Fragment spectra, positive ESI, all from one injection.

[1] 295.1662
295.1669 (100, C18H24NaO2+ precursor), 277.1584 (6, C18H22NaO+ (loss of H2O)), 95.0856 (5, C7H11+), 249.1636 (5), 235.1481 (4, C18H19+ (loss of H5NaO2)), 277.1951 (4), 109.1011 (4, C8H13+), 281.1161 (4), 267.1738 (4, C17H24NaO+ (loss of CO)), 277.2153 (3), 90.9765 (3), 121.1013 (3, C9H13+), 239.1433 (2, C17H19O+ (loss of CH5NaO)), 135.1167 (2, C10H15+), 107.0855 (2, C8H11+), 195.1171 (2, C15H15+), 211.0861 (2), 123.1166 (2, C9H15+), 263.1051 (2), 277.1226 (2), 83.0855 (2, C6H11+), 105.0700 (2, C8H9+)
ID: Composition C18H24NaO2+; not identified further. Another ion of the same compound would help confirm this. RT 19.5 min.

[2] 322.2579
103.0390 (100, C4H7O3+), 119.0703 (74, C5H11O3+), 107.0702 (40, C4H11O3+), 87.0441 (38, C4H7O2+), 165.0757 (32, C6H13O5+), 147.0652 (31, C6H11O4+), 71.0855 (24, C5H11+), 85.1012 (23, C6H13+), 57.0701 (21, C4H9+), 89.0597 (16, C4H9O2+), 301.6746 (6), 322.2596 (5, C16H36NO5+ precursor), 243.9549 (4)
ID: Ion C16H36NO5+, likely [M+NH4]+ of C16H32O5; structure open. RT 19.5 min.
Structure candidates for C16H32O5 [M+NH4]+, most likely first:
2-[2-(2-decoxyethoxy)ethoxy]acetic acid, CCCCCCCCCCOCCOCCOCC(=O)O (in silico) (0.13)
something else (0.87)

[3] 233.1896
233.1901 (100, C16H25O+ precursor), 191.1433 (33, C13H19O+ (loss of C3H6)), 215.1796 (33, C16H23+ (loss of H2O)), 113.0963 (16, C7H13O+), 95.0857 (14, C7H11+), 159.1169 (14, C12H15+ (loss of C4H10O)), 119.0856 (13, C9H11+), 175.1485 (13, C13H19+ (loss of C3H6O)), 187.1484 (11, C14H19+ (loss of C2H6O)), 173.1328 (11, C13H17+ (loss of C3H8O)), 189.1640 (11, C14H21+ (loss of C2H4O)), 121.1014 (10, C9H13+), 109.1014 (9, C8H13+), 161.1325 (8, C12H17+ (loss of C4H8O)), 145.1013 (7, C11H13+ (loss of C5H12O)), 133.1013 (7, C10H13+), 177.1278 (7, C12H17O+ (loss of C4H8)), 107.0856 (7, C8H11+), 191.1797 (7, C14H23+ (loss of C2H2O)), 135.1170 (7, C10H15+ (loss of C6H10O)), 149.1324 (6, C11H17+ (loss of C5H8O)), 59.0492 (5, C3H7O+)
ID: Composition C16H25O+; not identified further. RT 19.6 min.

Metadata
Instrument: Q Exactive HF
Setting: river, Luxembourg monitoring
Method: LC-HRMS Q Exactive HF, positive mode
Material: river surface water
Extract: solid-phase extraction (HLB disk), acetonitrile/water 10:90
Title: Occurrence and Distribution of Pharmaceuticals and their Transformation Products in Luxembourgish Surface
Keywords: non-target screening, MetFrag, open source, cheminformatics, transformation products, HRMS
